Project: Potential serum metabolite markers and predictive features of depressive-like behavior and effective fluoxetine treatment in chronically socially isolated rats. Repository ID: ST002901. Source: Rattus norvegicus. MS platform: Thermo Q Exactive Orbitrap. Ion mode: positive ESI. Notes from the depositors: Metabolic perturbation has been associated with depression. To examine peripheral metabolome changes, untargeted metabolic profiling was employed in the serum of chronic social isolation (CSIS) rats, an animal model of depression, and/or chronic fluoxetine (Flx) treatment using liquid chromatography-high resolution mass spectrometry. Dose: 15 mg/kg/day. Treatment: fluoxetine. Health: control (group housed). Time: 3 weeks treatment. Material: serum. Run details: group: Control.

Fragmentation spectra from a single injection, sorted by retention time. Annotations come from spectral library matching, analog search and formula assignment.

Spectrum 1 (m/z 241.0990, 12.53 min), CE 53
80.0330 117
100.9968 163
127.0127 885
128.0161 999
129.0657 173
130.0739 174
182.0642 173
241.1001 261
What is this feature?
Unassigned.

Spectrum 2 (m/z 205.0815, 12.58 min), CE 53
56.0135 20 C2H2NO+
56.0500 328 C3H6N+
68.0498 48 C4H6N+
76.0396 91 C2H6NO2+
84.0446 999 C4H6NO+
85.0290 28 C4H5O2+
91.9498 39
96.0447 38 C5H6NO+
114.0554 20 C5H8NO2+ (C2H5NO3 lost)
130.0503 170 C5H8NO3+ (C2H5NO2 lost)
142.0503 156 C6H8NO3+ (CH5NO2 lost)
188.0562 76 C7H10NO5+ (NH3 lost)
200.1733 21
205.0834 29 precursor
Best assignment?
[M+H]+, C7H12N2O5, C(CC(=O)NCC(=O)O)C(N)C(=O)O, Glutamylglycine [level 2]

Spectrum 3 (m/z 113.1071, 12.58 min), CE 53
58.0656 27 C3H8N+ (C3H5N lost)
70.0655 52 C4H8N+ (C2H5N lost)
72.0814 27 C4H10N+ (C2H3N lost)
84.0684 28
84.0807 36 C5H10N+ (CH3N lost)
113.1076 999 precursor
Best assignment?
The ion is C6H13N2+. Confidence 1.00.

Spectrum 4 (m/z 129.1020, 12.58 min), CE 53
54.0343 79 C3H4N+ (C3H9NO lost)
55.0421 76
56.0499 206 C3H6N+ (C3H7NO lost)
58.0656 65 C3H8N+ (C3H5NO lost)
71.0132 69
82.0654 125 C5H8N+ (CH5NO lost)
83.0606 999 C4H7N2+ (C2H6O lost)
88.0393 83
88.0759 253 C4H10NO+ (C2H3N lost)
112.0999 986
129.1028 959 precursor
Identity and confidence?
The ion is C6H13N2O+. Confidence 0.97.

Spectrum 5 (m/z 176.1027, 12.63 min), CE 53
70.0654 999 C4H8N+
113.0713 208 C5H9N2O+ (CH5NO2 lost)
114.0555 37 C5H8NO2+ (CH6N2O lost)
115.0867 30 C5H11N2O+ (CH3NO2 lost)
116.0709 31 C5H10NO2+ (*CCCC(N)C(=O)O)
159.0769 197 C6H11N2O3+ (NH3 lost)
Which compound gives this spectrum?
[M+H]+ of Citrulline (C6H13N3O3); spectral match. N=C(O)NCCCC(N)C(=O)O A positional isomer or stereoisomer could give the same spectrum.

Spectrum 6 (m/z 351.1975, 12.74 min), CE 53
62.9929 55
70.0654 999 C4H8N+
89.0378 63
91.9482 60
113.0712 218 C5H9N2O+
159.0769 217 C6H11N2O3+
167.1522 60
176.1039 178 C6H14N3O3+
281.8839 75
Annotation?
The ion is C12H27N6O6+. Likely class: Carboxylic acids and derivatives. Confidence 0.97.
Possible structures for C6H13N3O3 [2M+H]+ (probability): Citrulline, NC(=O)NCCCC(N)C(=O)O (30%) | none of these (70%)

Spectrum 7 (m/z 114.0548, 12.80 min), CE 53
68.0497 143 C4H6N+ (CH2O2 lost)
70.0655 999 C4H8N+ (CO2 lost)
71.0688 317
104.0829 59
114.0555 143 precursor
What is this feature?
C5H8NO2+; most likely C5H7NO2 as [M+H]+. No structure assigned. Confidence 0.96.
Possible structures for C5H7NO2 [M+H]+ (probability): 3,4-Dihydro-2H-pyrrole-5-carboxylic acid, O=C(O)C1=NCCC1 (24%) | 6-oxa-1-azabicyclo[3.2.0]heptan-7-one, O=C1OC2CCCN12 (5%) | none of these (71%)

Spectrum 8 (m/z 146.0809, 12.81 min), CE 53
56.0499 268 C3H6N+ (C3H6O3 lost)
62.9295 262
64.9277 323
70.0652 255 C4H8N+ (C2H4O3 lost)
72.0810 999 C4H10N+ (C2H2O3 lost)
81.0342 284 C5H5O+ (CH7NO2 lost)
82.0654 427 C5H8N+ (CH2O2 + H2O lost)
84.0444 254 C4H6NO+ (C2H6O2 lost)
86.0605 317 C4H8NO+ (C2H4O2 lost)
110.0602 313 C6H8NO+ (2 H2O lost)
128.0710 348 C6H10NO2+ (H2O lost)
146.0815 492 precursor
Best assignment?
The ion is C6H12NO3+. Confidence 0.97.
Possible structures for C6H11NO3 [M+H]+ (probability): 6-aminocyclohex-4-ene-1,2,3-triol, NC1C=CC(O)C(O)C1O (10%) | 4-amino-6,8-dioxabicyclo[3.2.1]octan-2-ol, NC1CC(O)C2COC1O2 (3%) | 2-(aminomethyl)-3,4-dihydro-2H-pyran-3,4-diol, NCC1OC=CC(O)C1O (3%) | none of these (84%)
